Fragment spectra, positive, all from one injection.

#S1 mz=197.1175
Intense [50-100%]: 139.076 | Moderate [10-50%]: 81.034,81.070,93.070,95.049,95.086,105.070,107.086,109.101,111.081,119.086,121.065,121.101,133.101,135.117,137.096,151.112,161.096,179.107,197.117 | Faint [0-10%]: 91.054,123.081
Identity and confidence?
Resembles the [M+H-H2O]+ spectrum of 5-(6-Methyl-6-hydroxyheptyl)furan-2(5H)-one (CC(C)(O)CCCCCC1C=CC(=O)O1, m/z 195.1380); the precursor differs by +O -CH2. Ion formula C11H17O3+. The scaffold is a hypothesis. RT 154 s.
Peaks:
- m/z 81.034 C5H5O+
- m/z 81.070 C6H9+
- m/z 93.070 C7H9+
- m/z 95.049 C6H7O+
- m/z 95.086 C7H11+
- m/z 105.070 C8H9+
- m/z 107.086 C8H11+
- m/z 109.101 C8H13+
- m/z 111.081 C7H11O+
- m/z 119.086 C9H11+
- m/z 121.065 C8H9O+
- m/z 121.101 C9H13+
- m/z 123.081 C8H11O+
- m/z 133.101 C10H13+
- m/z 135.117 C10H15+
- m/z 137.096 C9H13O+
- m/z 139.076 C8H11O2+
- m/z 151.112 C10H15O+
- m/z 161.096 C11H13O+
- m/z 179.107 C11H15O2+
- m/z 197.117 C11H17O3+ (precursor)

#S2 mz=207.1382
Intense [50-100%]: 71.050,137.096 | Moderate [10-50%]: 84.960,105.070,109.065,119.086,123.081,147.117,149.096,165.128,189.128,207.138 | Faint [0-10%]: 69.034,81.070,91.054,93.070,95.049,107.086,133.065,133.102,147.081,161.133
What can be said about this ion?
Composition C13H19O2+; not identified further. RT 165 s.
Peaks:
- m/z 69.034 C4H5O+
- m/z 71.050 C4H7O+
- m/z 81.070 C6H9+
- m/z 91.054 C7H7+
- m/z 93.070 C7H9+
- m/z 95.049 C6H7O+
- m/z 105.070 C8H9+
- m/z 107.086 C8H11+
- m/z 109.065 C7H9O+
- m/z 119.086 C9H11+
- m/z 123.081 C8H11O+
- m/z 133.065 C9H9O+
- m/z 133.102 C10H13+
- m/z 137.096 C9H13O+
- m/z 147.081 C10H11O+
- m/z 147.117 C11H15+
- m/z 149.096 C10H13O+
- m/z 161.133 C12H17+
- m/z 165.128 C11H17O+
- m/z 189.128 C13H17O+
- m/z 207.138 C13H19O2+ (precursor)

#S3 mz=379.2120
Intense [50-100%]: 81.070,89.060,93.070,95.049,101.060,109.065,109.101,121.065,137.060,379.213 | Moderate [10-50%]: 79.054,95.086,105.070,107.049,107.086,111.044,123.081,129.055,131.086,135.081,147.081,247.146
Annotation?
Composition C21H31O6+; not identified further. RT 153 s.
Peaks:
- m/z 79.054 C6H7+
- m/z 81.070 C6H9+
- m/z 93.070 C7H9+
- m/z 95.049 C6H7O+
- m/z 95.086 C7H11+
- m/z 101.060 C5H9O2+
- m/z 105.070 C8H9+
- m/z 107.049 C7H7O+
- m/z 107.086 C8H11+
- m/z 109.065 C7H9O+
- m/z 109.101 C8H13+
- m/z 111.044 C6H7O2+
- m/z 121.065 C8H9O+
- m/z 123.081 C8H11O+
- m/z 129.055 C6H9O3+
- m/z 131.086 C10H11+
- m/z 135.081 C9H11O+
- m/z 137.060 C8H9O2+
- m/z 147.081 C10H11O+
- m/z 379.213 C21H31O6+ (precursor)

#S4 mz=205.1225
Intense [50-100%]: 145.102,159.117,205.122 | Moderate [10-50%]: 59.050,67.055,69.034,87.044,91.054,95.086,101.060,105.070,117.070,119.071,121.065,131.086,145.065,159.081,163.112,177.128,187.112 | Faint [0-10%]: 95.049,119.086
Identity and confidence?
Composition C13H17O2+; not identified further. RT 146 s.
Peaks:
- m/z 59.050 C3H7O+
- m/z 67.055 C5H7+
- m/z 69.034 C4H5O+
- m/z 87.044 C4H7O2+
- m/z 91.054 C7H7+
- m/z 95.049 C6H7O+
- m/z 95.086 C7H11+
- m/z 101.060 C5H9O2+
- m/z 105.070 C8H9+
- m/z 117.070 C9H9+
- m/z 119.086 C9H11+
- m/z 121.065 C8H9O+
- m/z 131.086 C10H11+
- m/z 145.065 C10H9O+
- m/z 145.102 C11H13+
- m/z 159.081 C11H11O+
- m/z 159.117 C12H15+
- m/z 163.112 C11H15O+
- m/z 177.128 C12H17O+
- m/z 187.112 C13H15O+
- m/z 205.122 C13H17O2+ (precursor)

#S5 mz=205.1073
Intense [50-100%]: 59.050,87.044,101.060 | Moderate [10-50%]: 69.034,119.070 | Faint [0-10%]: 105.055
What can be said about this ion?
Likely formula C9H16O5 ([M+H]+, ion C9H17O5+). RT 159 s.
Peaks:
- m/z 59.050 C3H7O+
- m/z 69.034 C4H5O+
- m/z 87.044 C4H7O2+
- m/z 101.060 C5H9O2+
- m/z 105.055 C4H9O3+
- m/z 119.070 C5H11O3+
Candidates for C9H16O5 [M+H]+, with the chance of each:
- [(2R)-4-methoxy-4-oxobutan-2-yl] (3R)-3-hydroxybutanoate, COC(=O)CC(C)OC(=O)CC(C)O (in silico) (0.11)
- something else (0.89)

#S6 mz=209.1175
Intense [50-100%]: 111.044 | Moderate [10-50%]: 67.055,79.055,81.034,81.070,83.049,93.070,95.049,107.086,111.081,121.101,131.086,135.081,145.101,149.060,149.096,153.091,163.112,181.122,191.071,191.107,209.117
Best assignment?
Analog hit: Dihydrojasmonic Acid | CCCCCC1C(=O)CCC1CC(=O)O | [M+H-2H2O]+ | delta +31.9898 | +O2. Ion formula C12H17O3+. Treat the relationship as a lead only. RT 151 s.
Peaks:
- m/z 67.055 C5H7+
- m/z 79.055 C6H7+
- m/z 81.070 C6H9+
- m/z 83.049 C5H7O+
- m/z 93.070 C7H9+
- m/z 95.049 C6H7O+
- m/z 107.086 C8H11+
- m/z 111.044 C6H7O2+
- m/z 111.081 C7H11O+
- m/z 121.101 C9H13+
- m/z 131.086 C10H11+
- m/z 135.081 C9H11O+
- m/z 149.060 C9H9O2+
- m/z 149.096 C10H13O+
- m/z 153.091 C9H13O2+
- m/z 181.122 C11H17O2+
- m/z 191.107 C12H15O2+
- m/z 209.117 C12H17O3+ (precursor)

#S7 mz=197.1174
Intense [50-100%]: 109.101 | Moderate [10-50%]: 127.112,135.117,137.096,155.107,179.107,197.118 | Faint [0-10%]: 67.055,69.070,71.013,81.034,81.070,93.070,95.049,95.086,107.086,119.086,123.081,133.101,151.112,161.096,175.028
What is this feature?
Composition C11H17O3+; not identified further. RT 139 s.
Peaks:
- m/z 67.055 C5H7+
- m/z 69.070 C5H9+
- m/z 71.013 C3H3O2+
- m/z 81.034 C5H5O+
- m/z 81.070 C6H9+
- m/z 93.070 C7H9+
- m/z 95.049 C6H7O+
- m/z 95.086 C7H11+
- m/z 107.086 C8H11+
- m/z 109.101 C8H13+
- m/z 119.086 C9H11+
- m/z 123.081 C8H11O+
- m/z 127.112 C8H15O+
- m/z 133.101 C10H13+
- m/z 135.117 C10H15+
- m/z 137.096 C9H13O+
- m/z 151.112 C10H15O+
- m/z 155.107 C9H15O2+
- m/z 161.096 C11H13O+
- m/z 179.107 C11H15O2+
- m/z 197.118 C11H17O3+ (precursor)

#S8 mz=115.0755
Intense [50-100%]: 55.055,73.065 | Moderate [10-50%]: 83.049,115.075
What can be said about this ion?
Composition C6H11O2+; not identified further. RT 165 s.
Peaks:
- m/z 55.055 C4H7+
- m/z 73.065 C4H9O+
- m/z 83.049 C5H7O+
- m/z 115.075 C6H11O2+ (precursor)

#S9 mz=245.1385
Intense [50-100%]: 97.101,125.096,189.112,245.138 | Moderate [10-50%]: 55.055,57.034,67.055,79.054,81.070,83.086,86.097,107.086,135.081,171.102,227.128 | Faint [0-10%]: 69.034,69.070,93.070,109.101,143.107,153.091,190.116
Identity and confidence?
Ion C12H21O5+; neutral C12H20O5, RDBE 3; structure open. RT 134 s.
Peaks:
- m/z 55.055 C4H7+
- m/z 57.034 C3H5O+
- m/z 67.055 C5H7+
- m/z 69.034 C4H5O+
- m/z 69.070 C5H9+
- m/z 79.054 C6H7+
- m/z 81.070 C6H9+
- m/z 83.086 C6H11+
- m/z 93.070 C7H9+
- m/z 97.101 C7H13+
- m/z 107.086 C8H11+
- m/z 109.101 C8H13+
- m/z 125.096 C8H13O+
- m/z 135.081 C9H11O+
- m/z 143.107 C8H15O2+
- m/z 153.091 C9H13O2+
- m/z 171.102 C9H15O3+
- m/z 189.112 C9H17O4+
- m/z 227.128 C12H19O4+
- m/z 245.138 C12H21O5+ (precursor)

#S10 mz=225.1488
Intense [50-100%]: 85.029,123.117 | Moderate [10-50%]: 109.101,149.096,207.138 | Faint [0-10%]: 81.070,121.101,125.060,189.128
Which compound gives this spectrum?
Composition C13H21O3+; not identified further. RT 118 s.
Peaks:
- m/z 81.070 C6H9+
- m/z 85.029 C4H5O2+
- m/z 109.101 C8H13+
- m/z 121.101 C9H13+
- m/z 123.117 C9H15+
- m/z 125.060 C7H9O2+
- m/z 149.096 C10H13O+
- m/z 189.128 C13H17O+
- m/z 207.138 C13H19O2+

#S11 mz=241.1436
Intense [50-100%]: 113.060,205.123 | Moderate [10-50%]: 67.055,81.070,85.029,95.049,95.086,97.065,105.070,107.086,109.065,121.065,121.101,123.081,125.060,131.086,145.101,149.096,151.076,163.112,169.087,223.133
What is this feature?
Composition C13H21O4+; not identified further. RT 148 s.
Peaks:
- m/z 67.055 C5H7+
- m/z 81.070 C6H9+
- m/z 85.029 C4H5O2+
- m/z 95.049 C6H7O+
- m/z 95.086 C7H11+
- m/z 97.065 C6H9O+
- m/z 105.070 C8H9+
- m/z 107.086 C8H11+
- m/z 109.065 C7H9O+
- m/z 113.060 C6H9O2+
- m/z 121.065 C8H9O+
- m/z 121.101 C9H13+
- m/z 123.081 C8H11O+
- m/z 125.060 C7H9O2+
- m/z 131.086 C10H11+
- m/z 145.101 C11H13+
- m/z 149.096 C10H13O+
- m/z 151.076 C9H11O2+
- m/z 163.112 C11H15O+
- m/z 169.087 C9H13O3+
- m/z 205.123 C13H17O2+
- m/z 223.133 C13H19O3+

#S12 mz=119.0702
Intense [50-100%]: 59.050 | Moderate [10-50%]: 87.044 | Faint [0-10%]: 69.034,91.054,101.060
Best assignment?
Composition C5H11O3+; not identified further. RT 160 s.
Peaks:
- m/z 59.050 C3H7O+
- m/z 69.034 C4H5O+
- m/z 87.044 C4H7O2+
- m/z 101.060 C5H9O2+

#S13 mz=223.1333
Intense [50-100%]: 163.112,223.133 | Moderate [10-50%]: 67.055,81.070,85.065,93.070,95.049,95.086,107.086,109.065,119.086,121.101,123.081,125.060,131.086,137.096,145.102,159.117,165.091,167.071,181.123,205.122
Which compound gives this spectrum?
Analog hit: 2-(6-hydroxy-6-methyloctyl)-2H-furan-5-one | CCC(C)(O)CCCCCC1C=CC(=O)O1 | [M+H-H2O]+ | delta +13.9793 | +O -H2. Ion formula C13H19O3+. Treat the relationship as a lead only. RT 155 s.
Peaks:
- m/z 67.055 C5H7+
- m/z 81.070 C6H9+
- m/z 85.065 C5H9O+
- m/z 93.070 C7H9+
- m/z 95.049 C6H7O+
- m/z 95.086 C7H11+
- m/z 107.086 C8H11+
- m/z 109.065 C7H9O+
- m/z 119.086 C9H11+
- m/z 121.101 C9H13+
- m/z 123.081 C8H11O+
- m/z 125.060 C7H9O2+
- m/z 131.086 C10H11+
- m/z 137.096 C9H13O+
- m/z 145.102 C11H13+
- m/z 163.112 C11H15O+
- m/z 167.071 C9H11O3+
- m/z 205.122 C13H17O2+
- m/z 223.133 C13H19O3+ (precursor)

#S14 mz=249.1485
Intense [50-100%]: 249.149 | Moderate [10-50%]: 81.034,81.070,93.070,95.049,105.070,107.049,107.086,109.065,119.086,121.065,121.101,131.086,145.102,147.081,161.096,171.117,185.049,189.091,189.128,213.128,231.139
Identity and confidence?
Composition C15H21O3+; not identified further. RT 152 s.
Peaks:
- m/z 81.034 C5H5O+
- m/z 81.070 C6H9+
- m/z 93.070 C7H9+
- m/z 95.049 C6H7O+
- m/z 105.070 C8H9+
- m/z 107.049 C7H7O+
- m/z 107.086 C8H11+
- m/z 109.065 C7H9O+
- m/z 119.086 C9H11+
- m/z 121.065 C8H9O+
- m/z 121.101 C9H13+
- m/z 131.086 C10H11+
- m/z 145.102 C11H13+
- m/z 147.081 C10H11O+
- m/z 161.096 C11H13O+
- m/z 171.117 C13H15+
- m/z 189.091 C12H13O2+
- m/z 189.128 C13H17O+
- m/z 213.128 C15H17O+
- m/z 231.139 C15H19O2+
- m/z 249.149 C15H21O3+ (precursor)

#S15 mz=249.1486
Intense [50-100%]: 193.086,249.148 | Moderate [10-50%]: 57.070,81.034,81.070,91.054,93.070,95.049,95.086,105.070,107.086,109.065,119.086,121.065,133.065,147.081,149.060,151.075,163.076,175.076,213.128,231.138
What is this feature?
Likely formula C15H20O3 ([M+H]+, ion C15H21O3+). RT 141 s.
Peaks:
- m/z 57.070 C4H9+
- m/z 81.034 C5H5O+
- m/z 81.070 C6H9+
- m/z 91.054 C7H7+
- m/z 93.070 C7H9+
- m/z 95.049 C6H7O+
- m/z 95.086 C7H11+
- m/z 105.070 C8H9+
- m/z 107.086 C8H11+
- m/z 109.065 C7H9O+
- m/z 119.086 C9H11+
- m/z 121.065 C8H9O+
- m/z 133.065 C9H9O+
- m/z 147.081 C10H11O+
- m/z 149.060 C9H9O2+
- m/z 151.075 C9H11O2+
- m/z 163.076 C10H11O2+
- m/z 175.076 C11H11O2+
- m/z 193.086 C11H13O3+
- m/z 213.128 C15H17O+
- m/z 231.138 C15H19O2+
- m/z 249.148 C15H21O3+ (precursor)

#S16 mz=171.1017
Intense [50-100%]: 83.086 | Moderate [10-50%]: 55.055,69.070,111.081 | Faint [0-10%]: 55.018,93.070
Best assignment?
Composition C9H15O3+; not identified further. RT 155 s.
Peaks:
- m/z 55.018 C3H3O+
- m/z 55.055 C4H7+
- m/z 69.070 C5H9+
- m/z 83.086 C6H11+
- m/z 93.070 C7H9+
- m/z 111.081 C7H11O+

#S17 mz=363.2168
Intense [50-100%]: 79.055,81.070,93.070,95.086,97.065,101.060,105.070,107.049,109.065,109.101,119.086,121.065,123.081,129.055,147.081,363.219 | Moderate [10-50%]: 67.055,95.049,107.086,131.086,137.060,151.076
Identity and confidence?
Composition C21H31O5+; not identified further. RT 164 s.
Peaks:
- m/z 67.055 C5H7+
- m/z 79.055 C6H7+
- m/z 81.070 C6H9+
- m/z 93.070 C7H9+
- m/z 95.049 C6H7O+
- m/z 95.086 C7H11+
- m/z 97.065 C6H9O+
- m/z 101.060 C5H9O2+
- m/z 105.070 C8H9+
- m/z 107.049 C7H7O+
- m/z 107.086 C8H11+
- m/z 109.065 C7H9O+
- m/z 109.101 C8H13+
- m/z 119.086 C9H11+
- m/z 121.065 C8H9O+
- m/z 123.081 C8H11O+
- m/z 129.055 C6H9O3+
- m/z 131.086 C10H11+
- m/z 137.060 C8H9O2+
- m/z 147.081 C10H11O+
- m/z 151.076 C9H11O2+
- m/z 363.219 C21H31O5+ (precursor)

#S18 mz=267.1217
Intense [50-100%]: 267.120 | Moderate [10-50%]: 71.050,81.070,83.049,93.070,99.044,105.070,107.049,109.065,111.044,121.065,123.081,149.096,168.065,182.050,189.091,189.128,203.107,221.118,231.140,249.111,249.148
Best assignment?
Unassigned. RT 128 s.

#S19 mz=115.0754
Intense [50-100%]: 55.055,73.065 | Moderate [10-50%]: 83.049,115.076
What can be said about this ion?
Composition C6H11O2+; not identified further. RT 145 s.
Peaks:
- m/z 55.055 C4H7+
- m/z 73.065 C4H9O+
- m/z 83.049 C5H7O+
- m/z 115.076 C6H11O2+ (precursor)

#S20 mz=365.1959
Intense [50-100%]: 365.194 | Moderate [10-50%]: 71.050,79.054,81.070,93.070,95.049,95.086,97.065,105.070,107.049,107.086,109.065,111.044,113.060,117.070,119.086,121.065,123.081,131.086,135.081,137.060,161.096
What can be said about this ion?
Composition C20H29O6+; not identified further. RT 153 s.
Peaks:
- m/z 71.050 C4H7O+
- m/z 79.054 C6H7+
- m/z 81.070 C6H9+
- m/z 93.070 C7H9+
- m/z 95.049 C6H7O+
- m/z 95.086 C7H11+
- m/z 97.065 C6H9O+
- m/z 105.070 C8H9+
- m/z 107.049 C7H7O+
- m/z 107.086 C8H11+
- m/z 109.065 C7H9O+
- m/z 111.044 C6H7O2+
- m/z 113.060 C6H9O2+
- m/z 117.070 C9H9+
- m/z 119.086 C9H11+
- m/z 121.065 C8H9O+
- m/z 123.081 C8H11O+
- m/z 131.086 C10H11+
- m/z 135.081 C9H11O+
- m/z 137.060 C8H9O2+
- m/z 161.096 C11H13O+
- m/z 365.194 C20H29O6+ (precursor)

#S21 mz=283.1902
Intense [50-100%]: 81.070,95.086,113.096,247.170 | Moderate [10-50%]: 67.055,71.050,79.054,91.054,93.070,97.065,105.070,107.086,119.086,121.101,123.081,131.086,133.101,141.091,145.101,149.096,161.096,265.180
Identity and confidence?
Composition C16H27O4+; not identified further. RT 162 s.
Peaks:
- m/z 67.055 C5H7+
- m/z 71.050 C4H7O+
- m/z 79.054 C6H7+
- m/z 81.070 C6H9+
- m/z 91.054 C7H7+
- m/z 93.070 C7H9+
- m/z 95.086 C7H11+
- m/z 97.065 C6H9O+
- m/z 105.070 C8H9+
- m/z 107.086 C8H11+
- m/z 113.096 C7H13O+
- m/z 119.086 C9H11+
- m/z 121.101 C9H13+
- m/z 123.081 C8H11O+
- m/z 131.086 C10H11+
- m/z 133.101 C10H13+
- m/z 141.091 C8H13O2+
- m/z 145.101 C11H13+
- m/z 149.096 C10H13O+
- m/z 247.170 C16H23O2+
- m/z 265.180 C16H25O3+

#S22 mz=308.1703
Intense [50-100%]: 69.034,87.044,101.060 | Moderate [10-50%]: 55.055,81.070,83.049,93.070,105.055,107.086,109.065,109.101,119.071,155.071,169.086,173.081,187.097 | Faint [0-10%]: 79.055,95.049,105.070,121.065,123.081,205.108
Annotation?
Likely formula C13H22O7 ([M+NH4]+, ion C13H26NO7+). RT 152 s.
Peaks:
- m/z 55.055 C4H7+
- m/z 69.034 C4H5O+
- m/z 79.055 C6H7+
- m/z 81.070 C6H9+
- m/z 83.049 C5H7O+
- m/z 87.044 C4H7O2+
- m/z 93.070 C7H9+
- m/z 95.049 C6H7O+
- m/z 101.060 C5H9O2+
- m/z 105.055 C4H9O3+
- m/z 105.070 C8H9+
- m/z 107.086 C8H11+
- m/z 109.065 C7H9O+
- m/z 109.101 C8H13+
- m/z 119.071 C5H11O3+
- m/z 121.065 C8H9O+
- m/z 123.081 C8H11O+
- m/z 155.071 C8H11O3+
- m/z 169.086 C9H13O3+
- m/z 173.081 C8H13O4+
- m/z 187.097 C9H15O4+
- m/z 205.108 C9H17O5+
Candidates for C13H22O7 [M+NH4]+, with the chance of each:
- COC(=O)CC(C)OC(=O)CC(C)OC(=O)CC(C)O (0.11)
- something else (0.89)

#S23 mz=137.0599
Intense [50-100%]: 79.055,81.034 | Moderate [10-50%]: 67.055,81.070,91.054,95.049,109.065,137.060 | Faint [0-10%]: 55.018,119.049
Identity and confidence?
Composition C8H9O2+; not identified further. RT 118 s.
Peaks:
- m/z 55.018 C3H3O+
- m/z 67.055 C5H7+
- m/z 79.055 C6H7+
- m/z 81.034 C5H5O+
- m/z 81.070 C6H9+
- m/z 91.054 C7H7+
- m/z 95.049 C6H7O+
- m/z 109.065 C7H9O+
- m/z 119.049 C8H7O+
- m/z 137.060 C8H9O2+ (precursor)

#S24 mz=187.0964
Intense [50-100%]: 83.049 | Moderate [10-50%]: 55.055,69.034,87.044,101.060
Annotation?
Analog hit: 3-hydroxybutyroyl 5-aminovaleric acid | CC(O)CC(=O)NCCCCC(=O)O | [M+H]+ | delta -17.0265 | -H3N. That gives C9H15O4+. Likely change: ammonia lost, in the source or from an ammonium adduct. Treat the relationship as a lead only. RT 146 s.
Peaks:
- m/z 55.055 C4H7+
- m/z 69.034 C4H5O+
- m/z 83.049 C5H7O+
- m/z 87.044 C4H7O2+
- m/z 101.060 C5H9O2+

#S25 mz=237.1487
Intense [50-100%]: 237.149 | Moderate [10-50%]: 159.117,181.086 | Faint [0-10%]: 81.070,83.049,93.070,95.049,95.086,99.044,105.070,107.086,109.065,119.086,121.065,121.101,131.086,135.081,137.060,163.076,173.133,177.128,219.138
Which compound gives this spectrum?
Likely formula C14H20O3 ([M+H]+, ion C14H21O3+). RT 163 s.
Peaks:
- m/z 81.070 C6H9+
- m/z 83.049 C5H7O+
- m/z 93.070 C7H9+
- m/z 95.049 C6H7O+
- m/z 95.086 C7H11+
- m/z 99.044 C5H7O2+
- m/z 105.070 C8H9+
- m/z 107.086 C8H11+
- m/z 109.065 C7H9O+
- m/z 119.086 C9H11+
- m/z 121.065 C8H9O+
- m/z 121.101 C9H13+
- m/z 131.086 C10H11+
- m/z 135.081 C9H11O+
- m/z 137.060 C8H9O2+
- m/z 159.117 C12H15+
- m/z 163.076 C10H11O2+
- m/z 173.133 C13H17+
- m/z 177.128 C12H17O+
- m/z 181.086 C10H13O3+
- m/z 219.138 C14H19O2+
- m/z 237.149 C14H21O3+ (precursor)

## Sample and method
Source given for the study: environmental samples
Acquired on: Q Exactive
Preparation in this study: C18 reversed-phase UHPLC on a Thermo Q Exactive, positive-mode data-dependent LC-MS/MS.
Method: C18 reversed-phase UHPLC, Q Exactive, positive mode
Study: EMP 500 Metabolomics
